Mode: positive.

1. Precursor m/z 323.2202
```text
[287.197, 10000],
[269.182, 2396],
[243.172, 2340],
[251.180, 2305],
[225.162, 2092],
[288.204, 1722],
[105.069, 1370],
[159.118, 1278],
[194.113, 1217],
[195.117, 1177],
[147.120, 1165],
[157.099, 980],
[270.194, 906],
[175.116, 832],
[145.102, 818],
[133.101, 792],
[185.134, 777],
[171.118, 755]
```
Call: The ion is C19H31O4+. tR 3.6 min.
Peaks: 105.069 = C8H9+; 133.101 = C10H13+; 145.102 = C11H13+; 157.099 = C12H13+; 171.118 = C13H15+; 225.162 = C17H21+ (C2H10O4 lost); 243.172 = C17H23O+ (C2H8O3 lost); 251.180 = C19H23+ (H8O4 lost); 287.197 = C19H27O2+ (2 H2O lost)

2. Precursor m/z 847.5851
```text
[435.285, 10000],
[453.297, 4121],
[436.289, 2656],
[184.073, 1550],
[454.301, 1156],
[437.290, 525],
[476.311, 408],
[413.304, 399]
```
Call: The ion is C54H80NaO6+. tR 7.0 min.

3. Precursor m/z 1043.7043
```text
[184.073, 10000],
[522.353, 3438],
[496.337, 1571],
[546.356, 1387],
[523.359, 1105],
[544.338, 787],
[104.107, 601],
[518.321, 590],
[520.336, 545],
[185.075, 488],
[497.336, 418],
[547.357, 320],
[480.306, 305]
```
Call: The ion is C52H105N2O14P2+. Likely class: Glycerophospholipids. tR 6.0 min.
Peaks: 104.107 = C5H14NO+

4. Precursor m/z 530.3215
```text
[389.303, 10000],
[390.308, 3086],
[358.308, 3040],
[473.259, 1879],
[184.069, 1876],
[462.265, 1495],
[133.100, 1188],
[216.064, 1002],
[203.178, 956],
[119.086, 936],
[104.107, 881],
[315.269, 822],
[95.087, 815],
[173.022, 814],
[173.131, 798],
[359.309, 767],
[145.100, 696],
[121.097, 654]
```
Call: The ion is C27H49NO7P+. Likely class: Glycerophospholipids. tR 6.1 min.
Peaks: 95.087 = C7H11+; 104.107 = C5H14NO+; 119.086 = C9H11+; 133.100 = C10H13+; 145.100 = C11H13+; 173.131 = C13H17+; 203.178 = C15H23+; 315.269 = C22H35O+; 358.308 = C24H40NO+; 389.303 = C25H41O3+

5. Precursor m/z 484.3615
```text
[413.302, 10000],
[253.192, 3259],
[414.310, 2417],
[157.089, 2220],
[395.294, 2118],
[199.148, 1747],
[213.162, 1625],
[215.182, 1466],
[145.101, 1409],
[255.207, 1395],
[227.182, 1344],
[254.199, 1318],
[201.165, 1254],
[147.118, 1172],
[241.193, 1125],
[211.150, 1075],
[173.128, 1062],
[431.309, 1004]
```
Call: The ion is C27H50NO6+. Likely class: Steroids and steroid derivatives. tR 5.1 min.
Peaks: 145.101 = C11H13+; 147.118 = C11H15+; 199.148 = C15H19+; 201.165 = C15H21+; 211.150 = C16H19+; 213.162 = C16H21+; 241.193 = C18H25+; 253.192 = C19H25+; 395.294 = C27H39O2+ (H11NO4 lost); 413.302 = C27H41O3+ (H9NO3 lost)

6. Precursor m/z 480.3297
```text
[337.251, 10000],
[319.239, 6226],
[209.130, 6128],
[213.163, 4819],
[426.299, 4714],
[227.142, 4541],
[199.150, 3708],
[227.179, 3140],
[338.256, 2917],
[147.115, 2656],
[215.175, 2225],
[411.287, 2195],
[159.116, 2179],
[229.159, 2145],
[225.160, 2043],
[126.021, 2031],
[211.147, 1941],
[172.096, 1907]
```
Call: Likely formula C27H45NO6 ([M+H]+, ion C27H46NO6+). Likely class: Steroids and steroid derivatives. tR 4.9 min.
Peaks: 147.115 = C11H15+; 159.116 = C12H15+; 172.096 = C8H14NO3+; 199.150 = C15H19+; 211.147 = C16H19+; 213.163 = C16H21+; 227.142 = C16H19O+; 227.179 = C17H23+; 229.159 = C16H21O+; 319.239 = C24H31+; 337.251 = C24H33O+; 426.299 = C27H40NO3+ (3 H2O lost)
Ranked candidates for C27H45NO6 [M+H]+: COC1CCC2(C)C(C1)CC(O)C1C2CC(O)C2(C)C(C(C)CCC(=O)NCC(=O)O)CCC12 0.21; COC1CC2CC(O)CCC2(C)C2CC(O)C3(C)C(C(C)CCC(=O)NCC(=O)O)CCC3C12 0.20; COC1CC2C(C(O)CC3CC(O)CCC32C)C2CCC(C(C)CCC(=O)NCC(=O)O)C12C 0.06; CC(CCC(=O)NCCC(=O)O)C1CCC2C3C(O)CC4CC(O)CCC4(C)C3CC(O)C12C 0.06; other 0.47

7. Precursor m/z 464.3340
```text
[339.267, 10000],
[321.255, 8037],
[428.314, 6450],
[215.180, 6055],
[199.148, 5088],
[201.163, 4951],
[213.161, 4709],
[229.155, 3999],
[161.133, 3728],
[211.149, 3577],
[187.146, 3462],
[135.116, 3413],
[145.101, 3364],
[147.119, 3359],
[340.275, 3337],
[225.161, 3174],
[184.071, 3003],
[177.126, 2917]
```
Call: C27H45NO5, [M+H]+, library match (level 2). SMILES CC(CCC(=O)NCCC(=O)O)C1CCC2C3CCC4CC(O)CCC4(C)C3CC(O)C12C Alternative with the same formula: CC(CCC(=O)N(C)CC(=O)O)C1CCC2C3CCC4CC(O)CCC4(C)C3CC(O)C12C. tR 5.5 min.
Peaks: 135.116 = C10H15+; 145.101 = C11H13+; 161.133 = C12H17+; 177.126 = C12H17O+; 199.148 = C15H19+; 201.163 = C15H21+; 211.149 = C16H19+; 213.161 = C16H21+; 215.180 = C16H23+; 225.161 = C17H21+; 321.255 = C24H33+; 339.267 = C24H35O+; 428.314 = C27H42NO3+ (2 H2O lost)

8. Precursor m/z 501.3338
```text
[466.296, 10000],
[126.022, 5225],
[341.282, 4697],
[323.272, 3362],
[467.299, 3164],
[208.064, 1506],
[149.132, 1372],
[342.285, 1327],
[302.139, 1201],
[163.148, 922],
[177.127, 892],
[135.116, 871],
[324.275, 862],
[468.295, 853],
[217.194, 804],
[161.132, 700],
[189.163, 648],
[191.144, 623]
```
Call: [M+NH4]+ of C26H45NO5S: Taurolithocholic acid, CC(CCC(=O)NCCS(=O)(=O)O)C1CCC2C3CCC4CC(O)CCC4(C)C3CCC12C, or an isomer much like it. Likely class: Steroids and steroid derivatives. tR 5.2 min.
Peaks: 126.022 = C2H8NO3S+; 135.116 = C10H15+; 149.132 = C11H17+; 161.132 = C12H17+; 163.148 = C12H19+; 177.127 = C12H17O+; 189.163 = C14H21+; 208.064 = C7H14NO4S+; 217.194 = C16H25+; 302.139 = C14H24NO4S+; 323.272 = C24H35+; 466.296 = C26H44NO4S+ (H2O + NH3 lost)
Ranked candidates for C26H45NO5S [M+NH4]+: Taurolithocholic acid, CC(CCC(=O)NCCS(=O)(=O)O)C1CCC2C3CCC4CC(O)CCC4(C)C3CCC12C 0.41; CC(CCC(=O)NCCS(=O)(=O)O)C1CCC2C3CCC4CC(O)CCC4(C)C3CC(C)C12 0.03; other 0.56

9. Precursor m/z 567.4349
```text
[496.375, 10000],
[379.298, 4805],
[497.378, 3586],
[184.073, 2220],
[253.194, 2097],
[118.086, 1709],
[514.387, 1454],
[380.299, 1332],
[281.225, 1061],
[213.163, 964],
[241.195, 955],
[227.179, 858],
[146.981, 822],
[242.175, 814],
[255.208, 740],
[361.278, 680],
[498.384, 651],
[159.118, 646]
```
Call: Likely formula C32H55NO6 ([M+NH4]+, ion C32H59N2O6+). Likely class: Steroids and steroid derivatives. tR 5.7 min.
Peaks: 118.086 = C5H12NO2+; 213.163 = C16H21+; 227.179 = C17H23+; 241.195 = C18H25+; 242.175 = C13H24NO3+; 253.194 = C19H25+; 281.225 = C21H29+; 379.298 = C22H39N2O3+; 496.375 = C32H50NO3+ (H9NO3 lost); 514.387 = C32H52NO4+ (2 H2O + NH3 lost)
Ranked candidates for C32H55NO6 [M+NH4]+: CC(CCCC(C)C1CCC2C3C(O)CC4CC(O)CCC4(C)C3CC(O)C12C)C(=O)NC(C(=O)O)C(C)C (in silico) 0.19; other 0.81

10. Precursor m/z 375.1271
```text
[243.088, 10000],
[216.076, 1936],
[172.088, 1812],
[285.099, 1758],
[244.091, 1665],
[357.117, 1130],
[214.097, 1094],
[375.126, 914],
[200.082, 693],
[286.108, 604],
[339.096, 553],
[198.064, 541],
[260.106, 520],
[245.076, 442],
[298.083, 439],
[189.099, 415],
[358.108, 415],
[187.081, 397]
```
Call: Likely formula C17H18N4O6 ([M+H]+, ion C17H19N4O6+). Likely class: Pteridines and derivatives. tR 2.9 min.
Peaks: 198.064 = C11H8N3O+; 200.082 = C11H10N3O+; 214.097 = C12H12N3O+; 216.076 = C11H10N3O2+; 243.088 = C12H11N4O2+; 245.076 = C9H13N2O6+; 285.099 = C14H13N4O3+ (C3H6O3 lost); 286.108 = C16H16NO4+ (CH3N3O2 lost); 298.083 = C15H12N3O4+ (C2H7NO2 lost); 357.117 = C17H17N4O5+ (H2O lost); 375.126 = C17H19N4O6+ precursor
Ranked candidates for C17H18N4O6 [M+H]+: Cc1cc2nc3c(=O)[nH]c(=O)nc-3n(CC(O)C(O)C(=O)CO)c2cc1C 0.26; Cc1cc2nc3c(=O)[nH]c(=O)nc-3n(CC3OC(O)C(O)C3O)c2cc1C 0.06; other 0.68

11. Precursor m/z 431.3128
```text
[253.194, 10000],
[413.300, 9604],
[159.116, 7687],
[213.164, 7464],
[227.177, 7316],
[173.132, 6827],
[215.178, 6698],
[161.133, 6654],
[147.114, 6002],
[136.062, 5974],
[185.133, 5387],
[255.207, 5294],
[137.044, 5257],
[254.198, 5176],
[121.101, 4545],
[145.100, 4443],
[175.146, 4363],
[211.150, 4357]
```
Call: The ion is C27H43O4+. Likely class: Steroids and steroid derivatives. tR 5.1 min.
Peaks: 121.101 = C9H13+; 145.100 = C11H13+; 159.116 = C12H15+; 161.133 = C12H17+; 173.132 = C13H17+; 175.146 = C13H19+; 185.133 = C14H17+; 213.164 = C16H21+; 215.178 = C16H23+; 227.177 = C17H23+; 253.194 = C19H25+; 413.300 = C27H41O3+ (H2O lost)

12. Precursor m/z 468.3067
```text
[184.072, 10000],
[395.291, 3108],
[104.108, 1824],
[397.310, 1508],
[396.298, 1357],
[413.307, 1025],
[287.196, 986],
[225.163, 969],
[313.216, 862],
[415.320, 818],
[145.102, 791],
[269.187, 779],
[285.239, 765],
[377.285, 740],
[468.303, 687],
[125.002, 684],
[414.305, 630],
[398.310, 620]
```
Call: [M+H]+ of LPC 14:0, C22H46NO7P (rule-based lipid annotation). tR 5.5 min.
Peaks: 104.108 = C5H14NO+; 269.187 = C12H30O4P+; 285.239 = C17H33O3+; 313.216 = C14H34O5P+; 395.291 = C20H44O5P+ (C2H3NO2 lost); 397.310 = C20H46O5P+ (C2HNO2 lost); 468.303 = C22H47NO7P+ precursor

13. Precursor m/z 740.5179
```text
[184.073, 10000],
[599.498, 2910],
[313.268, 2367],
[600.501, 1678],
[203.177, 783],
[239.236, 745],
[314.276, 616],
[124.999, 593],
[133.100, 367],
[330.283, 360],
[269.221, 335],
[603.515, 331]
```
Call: The ion is C41H75NO8P+. Likely class: Glycerophospholipids. tR 9.4 min.
Peaks: 124.999 = C2H6O4P+; 203.177 = C15H23+; 239.236 = C16H31O+; 599.498 = C39H67O4+

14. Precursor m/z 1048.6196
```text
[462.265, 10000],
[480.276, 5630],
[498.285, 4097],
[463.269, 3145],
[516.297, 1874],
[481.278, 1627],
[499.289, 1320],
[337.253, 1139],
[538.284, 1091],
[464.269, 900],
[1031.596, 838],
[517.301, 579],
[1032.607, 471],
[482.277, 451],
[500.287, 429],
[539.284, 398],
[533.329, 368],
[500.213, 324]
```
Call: The ion is C52H94N3O14S2+. This ion alone may not settle the call. tR 4.0 min.
Peaks: 1031.596 = C52H91N2O14S2+ (NH3 lost)

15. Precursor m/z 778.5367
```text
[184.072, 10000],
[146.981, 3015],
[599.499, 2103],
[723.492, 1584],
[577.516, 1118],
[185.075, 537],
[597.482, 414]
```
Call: Likely formula C44H76NO8P ([M+H]+, ion C44H77NO8P+). Likely class: Glycerophospholipids. tR 8.5 min.
Peaks: 577.516 = C37H69O4+; 723.492 = C41H72O8P+ (C3H5N lost)

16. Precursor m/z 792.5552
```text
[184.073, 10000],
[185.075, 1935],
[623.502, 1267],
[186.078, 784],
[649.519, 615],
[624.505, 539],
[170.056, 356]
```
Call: Ion formula probably C45H79NO8P+. tR 9.3 min.

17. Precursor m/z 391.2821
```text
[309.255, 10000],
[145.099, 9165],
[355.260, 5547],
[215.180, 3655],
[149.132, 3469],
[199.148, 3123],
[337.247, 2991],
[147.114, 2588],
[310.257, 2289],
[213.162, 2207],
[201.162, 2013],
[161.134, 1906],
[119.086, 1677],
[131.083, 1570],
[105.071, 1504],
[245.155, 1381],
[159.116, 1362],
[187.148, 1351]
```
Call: [M+H]+, C24H38O4, C12(C)C(=O)CC3C(CCC4CC(O)CCC43C)C1CCC2C(C)CCC(=O)O, 12-Ketolithocholic acid [level 2] Stereochemistry is not determined. Belongs to Lipids and lipid-like molecules / Steroids and steroid derivatives. tR 5.4 min.
Peaks: 105.071 = C8H9+; 119.086 = C9H11+; 145.099 = C11H13+; 149.132 = C11H17+; 159.116 = C12H15+; 187.148 = C14H19+; 199.148 = C15H19+; 201.162 = C15H21+; 213.162 = C16H21+; 215.180 = C16H23+; 245.155 = C16H21O2+; 309.255 = C23H33+ (CH6O4 lost); 355.260 = C24H35O2+ (2 H2O lost)

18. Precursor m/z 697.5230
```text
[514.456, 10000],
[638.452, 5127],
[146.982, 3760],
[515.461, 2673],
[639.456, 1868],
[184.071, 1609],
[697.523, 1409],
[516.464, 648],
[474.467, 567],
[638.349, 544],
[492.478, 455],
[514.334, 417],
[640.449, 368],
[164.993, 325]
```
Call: [M+Na]+ of SM 32:1;O2, C37H75N2O6P. tR 8.0 min.
Peaks: 146.982 = C2H5NaO4P+; 638.452 = C34H66NNaO6P+ (C3H9N lost); 697.523 = C37H75N2NaO6P+ precursor

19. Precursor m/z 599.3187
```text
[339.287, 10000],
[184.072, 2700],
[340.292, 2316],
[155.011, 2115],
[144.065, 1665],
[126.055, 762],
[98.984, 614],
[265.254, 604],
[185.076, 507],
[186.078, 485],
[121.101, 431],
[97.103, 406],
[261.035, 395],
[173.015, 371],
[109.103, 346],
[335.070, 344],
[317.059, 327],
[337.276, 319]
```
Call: Likely formula C27H51O12P ([M+H]+, ion C27H52O12P+). Likely class: Glycerophospholipids. tR 6.2 min.
Peaks: 98.984 = H4O4P+; 121.101 = C9H13+; 265.254 = C18H33O+; 339.287 = C21H39O3+

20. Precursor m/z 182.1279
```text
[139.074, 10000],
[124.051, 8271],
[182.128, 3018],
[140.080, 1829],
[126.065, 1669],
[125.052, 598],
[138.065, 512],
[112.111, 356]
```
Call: Likely formula C9H15N3O ([M+H]+, ion C9H16N3O+). tR 3.8 min.
Peaks: 124.051 = C5H6N3O+ (C4H10 lost); 126.065 = C5H8N3O+ (C4H8 lost); 138.065 = C6H8N3O+ (C3H8 lost); 182.128 = C9H16N3O+ precursor

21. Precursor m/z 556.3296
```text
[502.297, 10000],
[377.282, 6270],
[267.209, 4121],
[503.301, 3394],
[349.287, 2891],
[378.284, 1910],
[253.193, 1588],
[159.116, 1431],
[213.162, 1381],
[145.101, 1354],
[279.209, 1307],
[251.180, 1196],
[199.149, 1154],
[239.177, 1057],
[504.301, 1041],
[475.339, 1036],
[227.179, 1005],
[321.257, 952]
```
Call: The ion is C29H50NO7S+. Likely class: Steroids and steroid derivatives. tR 4.8 min.
Peaks: 145.101 = C11H13+; 159.116 = C12H15+; 213.162 = C16H21+; 227.179 = C17H23+; 239.177 = C18H23+; 253.193 = C19H25+; 267.209 = C20H27+; 279.209 = C21H27+; 349.287 = C26H37+; 377.282 = C27H37O+; 475.339 = C29H47O5+ (H3NO2S lost); 502.297 = C29H44NO4S+ (3 H2O lost)

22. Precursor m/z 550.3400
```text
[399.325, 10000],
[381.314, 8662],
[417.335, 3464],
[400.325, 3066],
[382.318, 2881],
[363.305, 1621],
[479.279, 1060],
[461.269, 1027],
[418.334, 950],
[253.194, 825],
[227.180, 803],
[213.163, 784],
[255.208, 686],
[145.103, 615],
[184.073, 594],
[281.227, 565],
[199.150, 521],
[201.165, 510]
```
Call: The ion is C27H52NO8S+. Likely class: Steroids and steroid derivatives. tR 4.8 min.
Peaks: 145.103 = C8H17S+; 199.150 = C12H23S+; 213.163 = C16H21+; 253.194 = C19H25+; 255.208 = C19H27+; 363.305 = C24H43S+; 381.314 = C24H45OS+; 399.325 = C24H47O2S+; 400.325 = C23H46NO2S+; 417.335 = C24H49O3S+; 461.269 = C27H41O4S+ (H11NO4 lost); 479.279 = C27H43O5S+ (H9NO3 lost)

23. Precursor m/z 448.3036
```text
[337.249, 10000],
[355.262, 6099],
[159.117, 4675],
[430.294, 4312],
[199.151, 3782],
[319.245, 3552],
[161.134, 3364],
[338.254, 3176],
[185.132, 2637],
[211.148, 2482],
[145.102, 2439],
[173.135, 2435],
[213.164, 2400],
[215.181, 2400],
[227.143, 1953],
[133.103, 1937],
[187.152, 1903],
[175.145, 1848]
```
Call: The ion is C26H42NO5+. Likely class: Steroids and steroid derivatives. tR 4.7 min.
Peaks: 145.102 = C11H13+; 159.117 = C12H15+; 161.134 = C12H17+; 185.132 = C14H17+; 211.148 = C16H19+; 213.164 = C16H21+; 227.143 = C16H19O+; 319.245 = C17H35O5+; 337.249 = C24H33O+; 355.262 = C24H35O2+ (C2H7NO3 lost); 430.294 = C26H40NO4+ (H2O lost)

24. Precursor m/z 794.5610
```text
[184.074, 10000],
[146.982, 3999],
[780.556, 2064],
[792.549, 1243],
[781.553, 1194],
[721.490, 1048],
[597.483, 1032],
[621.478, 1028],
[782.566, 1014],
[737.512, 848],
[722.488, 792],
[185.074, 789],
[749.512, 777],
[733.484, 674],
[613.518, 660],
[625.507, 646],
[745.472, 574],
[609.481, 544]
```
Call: Likely formula C45H80NO8P ([M+H]+, ion C45H81NO8P+). Likely class: Glycerophospholipids. tR 10.8 min.
Peaks: 613.518 = C40H69O4+; 621.478 = C34H70O7P+; 737.512 = C42H74O8P+ (C3H7N lost); 749.512 = C43H74O8P+ (C2H7N lost); 780.556 = C44H79NO8P+ (CH2 lost)

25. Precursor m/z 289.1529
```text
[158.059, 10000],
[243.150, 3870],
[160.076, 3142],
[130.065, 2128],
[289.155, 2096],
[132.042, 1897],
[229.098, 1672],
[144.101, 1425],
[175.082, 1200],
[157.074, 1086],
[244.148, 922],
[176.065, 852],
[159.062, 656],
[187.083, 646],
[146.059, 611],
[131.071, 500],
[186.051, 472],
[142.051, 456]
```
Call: Likely formula C16H20N2O3 ([M+H]+, ion C16H21N2O3+). Likely class: Carboxylic acids and derivatives. tR 2.9 min.
Peaks: 130.065 = C9H8N+; 144.101 = C7H14NO2+; 146.059 = C9H8NO+; 158.059 = C10H8NO+; 160.076 = C10H10NO+; 229.098 = C13H13N2O2+ (C3H8O lost); 243.150 = C15H19N2O+ (CH2O2 lost); 289.155 = C16H21N2O3+ precursor
Ranked candidates for C16H20N2O3 [M+H]+: CC(C)CC1NC(C(=O)O)CC12C(=O)Nc1ccccc12 (in silico) 0.18; other 0.82

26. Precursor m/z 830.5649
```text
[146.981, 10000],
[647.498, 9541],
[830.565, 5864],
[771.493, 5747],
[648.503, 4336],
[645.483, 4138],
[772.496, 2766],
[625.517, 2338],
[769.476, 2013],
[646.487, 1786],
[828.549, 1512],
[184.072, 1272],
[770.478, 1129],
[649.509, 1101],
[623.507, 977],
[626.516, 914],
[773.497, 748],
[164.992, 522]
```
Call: [M+Na]+ of PC 38:5, C46H82NO8P. tR 10.6 min.
Peaks: 146.981 = C2H5NaO4P+; 164.992 = C2H7NaO5P+; 771.493 = C43H73NaO8P+ (C3H9N lost); 830.565 = C46H82NNaO8P+ precursor

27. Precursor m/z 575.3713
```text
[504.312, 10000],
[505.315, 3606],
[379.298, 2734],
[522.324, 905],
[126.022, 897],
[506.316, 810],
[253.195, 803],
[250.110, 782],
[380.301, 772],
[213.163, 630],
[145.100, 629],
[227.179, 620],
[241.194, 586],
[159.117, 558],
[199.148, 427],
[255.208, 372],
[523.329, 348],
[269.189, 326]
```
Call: Likely formula C29H51NO7S ([M+NH4]+, ion C29H55N2O7S+). Likely class: Steroids and steroid derivatives. tR 4.9 min.
Peaks: 126.022 = C2H8NO3S+; 145.100 = C11H13+; 159.117 = C12H15+; 199.148 = C15H19+; 213.163 = C16H21+; 227.179 = C17H23+; 241.194 = C18H25+; 250.110 = C10H20NO4S+; 253.195 = C19H25+; 504.312 = C29H46NO4S+ (H9NO3 lost); 522.324 = C29H48NO5S+ (2 H2O + NH3 lost)
Ranked candidates for C29H51NO7S [M+NH4]+: CC(CCCC(C)C1CCC2C3C(O)CC4CC(O)CCC4(C)C3CC(O)C12C)C(=O)NCCS(=O)(=O)O 0.47; other 0.53

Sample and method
Source given for the study: animalia
Mass spectrometer: maXis
Preparation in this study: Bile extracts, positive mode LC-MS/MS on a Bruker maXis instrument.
Material: bile
Method: positive mode LC-MS/MS, maXis
Study: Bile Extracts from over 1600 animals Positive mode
